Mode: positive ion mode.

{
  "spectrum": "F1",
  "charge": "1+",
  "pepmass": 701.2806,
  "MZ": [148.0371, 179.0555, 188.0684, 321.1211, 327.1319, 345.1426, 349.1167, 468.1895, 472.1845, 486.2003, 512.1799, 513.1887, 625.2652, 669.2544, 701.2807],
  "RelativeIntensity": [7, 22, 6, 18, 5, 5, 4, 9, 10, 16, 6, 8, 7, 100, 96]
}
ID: Ion C35H42N4NaO10+, likely [M+Na]+ of C35H42N4O10; structure open. Retention 537 s.
Fragment ions: m/z 701.2807 C35H42N4NaO10+ precursor; m/z 669.2544 C34H38N4NaO9+; m/z 512.1799 C27H27N3NaO6+; m/z 486.2003 C26H29N3NaO5+; m/z 472.1845 C25H27N3NaO5+; m/z 468.1895 C26H27N3NaO4+; m/z 349.1167 C18H18N2NaO4+; m/z 345.1426 C16H22N2NaO5+; m/z 188.0684 C9H11NNaO2+; m/z 179.0555 C6H11O6+; m/z 148.0371 C6H7NNaO2+
Structure candidates for C35H42N4O10 [M+Na]+, most likely first: Hv-NCC-1, COC(=O)C1C(=O)c2c([nH]c(Cc3[nH]c(C=O)c(C)c3CCO)c2C)C1c1[nH]c(CC2NC(=O)C(C(O)CO)=C2C)c(C)c1CCC(=O)O: 40%; not listed: 60%

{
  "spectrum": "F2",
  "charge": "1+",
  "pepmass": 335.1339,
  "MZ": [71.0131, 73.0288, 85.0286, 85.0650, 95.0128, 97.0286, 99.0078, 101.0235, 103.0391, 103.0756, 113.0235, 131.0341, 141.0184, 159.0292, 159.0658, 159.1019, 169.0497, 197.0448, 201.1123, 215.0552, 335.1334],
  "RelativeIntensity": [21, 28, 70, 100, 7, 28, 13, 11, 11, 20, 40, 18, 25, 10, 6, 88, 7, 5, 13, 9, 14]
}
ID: Ion formula C14H23O9+; adduct and structure open. Retention 537 s.
Fragment ions: m/z 335.1334 C14H23O9+ precursor; m/z 215.0552 C9H11O6+; m/z 201.1123 C10H17O4+; m/z 169.0497 C8H9O4+; m/z 159.1019 C8H15O3+; m/z 159.0658 C7H11O4+; m/z 159.0292 C6H7O5+; m/z 141.0184 C6H5O4+; m/z 131.0341 C5H7O4+; m/z 113.0235 C5H5O3+; m/z 103.0756 C5H11O2+; m/z 103.0391 C4H7O3+; m/z 101.0235 C4H5O3+; m/z 99.0078 C4H3O3+; m/z 97.0286 C5H5O2+; m/z 95.0128 C5H3O2+; m/z 85.0650 C5H9O+; m/z 85.0286 C4H5O2+; m/z 73.0288 C3H5O2+; m/z 71.0131 C3H3O2+

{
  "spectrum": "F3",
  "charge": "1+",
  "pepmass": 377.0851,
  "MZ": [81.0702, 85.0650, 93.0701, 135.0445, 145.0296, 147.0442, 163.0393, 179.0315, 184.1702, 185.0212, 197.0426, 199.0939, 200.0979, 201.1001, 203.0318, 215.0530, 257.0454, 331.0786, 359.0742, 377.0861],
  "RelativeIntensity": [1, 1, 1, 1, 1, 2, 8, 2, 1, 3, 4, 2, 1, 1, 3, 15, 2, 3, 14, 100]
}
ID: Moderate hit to Chlorogenic Acid, O=C(C=Cc1ccc(O)c(O)c1)OC1CC(O)(C(=O)O)CC(O)C1O; C16H18O9 as [M+Na]+. The formula is firmer than the structure. Ambiguous: Cryptochlorogenic acid (O=C(C=Cc1ccc(O)c(O)c1)OC1C(O)CC(O)(C(=O)O)CC1O) fits too. Retention 538 s.
Fragment ions: m/z 377.0861 C16H18NaO9+ precursor; m/z 359.0742 C16H16NaO8+; m/z 215.0530 C7H12NaO6+; m/z 197.0426 C7H10NaO5+; m/z 185.0212 C9H6NaO3+; m/z 179.0315 C7H8NaO4+; m/z 163.0393 C9H7O3+

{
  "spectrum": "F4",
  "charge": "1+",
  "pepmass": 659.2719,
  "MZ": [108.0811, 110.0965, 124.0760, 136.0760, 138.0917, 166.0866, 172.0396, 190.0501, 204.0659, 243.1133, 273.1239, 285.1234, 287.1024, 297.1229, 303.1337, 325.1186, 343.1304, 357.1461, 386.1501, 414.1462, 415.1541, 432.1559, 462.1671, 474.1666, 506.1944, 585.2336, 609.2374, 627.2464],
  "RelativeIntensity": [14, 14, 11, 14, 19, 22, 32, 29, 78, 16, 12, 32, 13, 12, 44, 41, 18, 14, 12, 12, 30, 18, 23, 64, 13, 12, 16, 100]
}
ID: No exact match. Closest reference: Ep-PxB-6, C=CC1=C(C)C(=Cc2[nH]c(C3c4[nH]c(Cc5[nH]c(C=O)c(C)c5CCO)c(C)c4C(=O)C3C(=O)OC)c(CCC(=O)O)c2C)NC1=O ([M+H]+ 643.2762), shifted by +15.9949 (+O). Ion C35H39N4O9+, neutral C35H38N4O9. Suggests an extra oxygen (hydroxylated or oxidized form). Treat the relationship as a lead only. Retention 540 s.
Fragment ions: m/z 627.2464 C34H35N4O8+; m/z 609.2374 C34H33N4O7+; m/z 585.2336 C32H33N4O7+; m/z 474.1666 C26H24N3O6+; m/z 462.1671 C25H24N3O6+; m/z 432.1559 C24H22N3O5+; m/z 415.1541 C26H23O5+; m/z 414.1462 C24H20N3O4+; m/z 386.1501 C23H20N3O3+; m/z 357.1461 C19H21N2O5+; m/z 343.1304 C18H19N2O5+; m/z 325.1186 C18H17N2O4+; m/z 303.1337 C16H19N2O4+; m/z 297.1229 C17H17N2O3+; m/z 287.1024 C15H15N2O4+; m/z 285.1234 C16H17N2O3+; m/z 273.1239 C15H17N2O3+; m/z 243.1133 C14H15N2O2+; m/z 204.0659 C11H10NO3+; m/z 190.0501 C10H8NO3+; m/z 172.0396 C10H6NO2+; m/z 166.0866 C9H12NO2+; m/z 138.0917 C8H12NO+; m/z 136.0760 C8H10NO+

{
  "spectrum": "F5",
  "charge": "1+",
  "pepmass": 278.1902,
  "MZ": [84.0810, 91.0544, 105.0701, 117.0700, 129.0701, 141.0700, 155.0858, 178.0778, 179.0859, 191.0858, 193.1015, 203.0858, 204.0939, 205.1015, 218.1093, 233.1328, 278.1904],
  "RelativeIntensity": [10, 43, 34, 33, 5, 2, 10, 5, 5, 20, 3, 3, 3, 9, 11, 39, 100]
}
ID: [M+H]+, C20H23N, CN(C)CCC=C1c2ccccc2CCc2ccccc21, Amitriptyline [level 2]. Retention 542 s.
Fragment ions: m/z 278.1904 C20H24N+ precursor; m/z 233.1328 C18H17+; m/z 218.1093 C17H14+•; m/z 205.1015 C16H13+ (piece *C=C1c2ccccc2CCc2ccccc21); m/z 193.1015 C15H13+; m/z 191.0858 C15H11+; m/z 179.0859 C14H11+; m/z 178.0778 C14H10+•; m/z 155.0858 C12H11+; m/z 141.0700 C11H9+; m/z 129.0701 C10H9+; m/z 117.0700 C9H9+; m/z 105.0701 C8H9+; m/z 91.0544 C7H7+ benzyl/tropylium; m/z 84.0810 C5H10N+

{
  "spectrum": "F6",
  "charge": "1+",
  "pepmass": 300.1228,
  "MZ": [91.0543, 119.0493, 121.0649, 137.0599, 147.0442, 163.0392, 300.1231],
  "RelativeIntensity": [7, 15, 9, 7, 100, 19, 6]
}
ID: Ion formula C17H18NO4+; adduct and structure open. Likely class: Cinnamic acids and derivatives. Retention 542 s.
Fragment ions: m/z 300.1231 C17H18NO4+ precursor; m/z 163.0392 C9H7O3+; m/z 147.0442 C9H7O2+; m/z 137.0599 C8H9O2+; m/z 121.0649 C8H9O+; m/z 119.0493 C8H7O+; m/z 91.0543 C7H7+

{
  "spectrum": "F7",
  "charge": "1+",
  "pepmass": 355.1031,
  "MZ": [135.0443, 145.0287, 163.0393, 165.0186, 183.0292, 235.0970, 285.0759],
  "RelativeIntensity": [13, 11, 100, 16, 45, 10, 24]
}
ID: Tentative: Chlorogenic Acid (C16H18O9, [M+H]+), O=C(C=Cc1ccc(O)c(O)c1)OC1CC(O)(C(=O)O)CC(O)C1O, or a close isomer. Ambiguous: Cryptochlorogenic acid (O=C(C=Cc1ccc(O)c(O)c1)OC1C(O)CC(O)(C(=O)O)CC1O) fits too. Retention 544 s.
Fragment ions: m/z 163.0393 C9H7O3+; m/z 145.0287 C9H5O2+; m/z 135.0443 C8H7O2+

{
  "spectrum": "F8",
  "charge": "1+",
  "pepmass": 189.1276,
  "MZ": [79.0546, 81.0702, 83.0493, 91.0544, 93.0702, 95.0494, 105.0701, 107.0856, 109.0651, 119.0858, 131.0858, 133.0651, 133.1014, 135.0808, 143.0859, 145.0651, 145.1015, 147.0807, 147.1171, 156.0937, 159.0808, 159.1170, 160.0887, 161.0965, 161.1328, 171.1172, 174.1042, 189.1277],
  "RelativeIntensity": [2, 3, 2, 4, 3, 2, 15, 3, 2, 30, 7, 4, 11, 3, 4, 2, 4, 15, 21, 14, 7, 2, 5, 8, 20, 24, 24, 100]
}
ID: Ion formula C13H17O+; adduct and structure open. Retention 545 s.
Fragment ions: m/z 189.1277 C13H17O+ precursor; m/z 174.1042 C12H14O+•; m/z 171.1172 C13H15+; m/z 161.1328 C12H17+; m/z 161.0965 C11H13O+; m/z 160.0887 C11H12O+•; m/z 159.1170 C12H15+; m/z 159.0808 C11H11O+; m/z 156.0937 C12H12+•; m/z 147.1171 C11H15+; m/z 147.0807 C10H11O+; m/z 145.1015 C11H13+; m/z 145.0651 C10H9O+; m/z 143.0859 C11H11+; m/z 135.0808 C9H11O+; m/z 133.1014 C10H13+; m/z 133.0651 C9H9O+; m/z 131.0858 C10H11+; m/z 119.0858 C9H11+; m/z 109.0651 C7H9O+; m/z 107.0856 C8H11+; m/z 105.0701 C8H9+; m/z 95.0494 C6H7O+; m/z 93.0702 C7H9+; m/z 91.0544 C7H7+; m/z 83.0493 C5H7O+; m/z 81.0702 C6H9+; m/z 79.0546 C6H7+

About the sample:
Study organism: Solanum lycopersicum
Instrument: Q Exactive
Study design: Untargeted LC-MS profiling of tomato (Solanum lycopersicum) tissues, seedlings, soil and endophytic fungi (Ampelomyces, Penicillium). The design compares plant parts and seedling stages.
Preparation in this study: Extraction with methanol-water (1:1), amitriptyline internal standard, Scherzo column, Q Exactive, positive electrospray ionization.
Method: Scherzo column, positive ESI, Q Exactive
Extract: methanol-water (1:1)
Dataset: Tomato Endophyte Positive Mode
Tags: Tomato, Endophyte
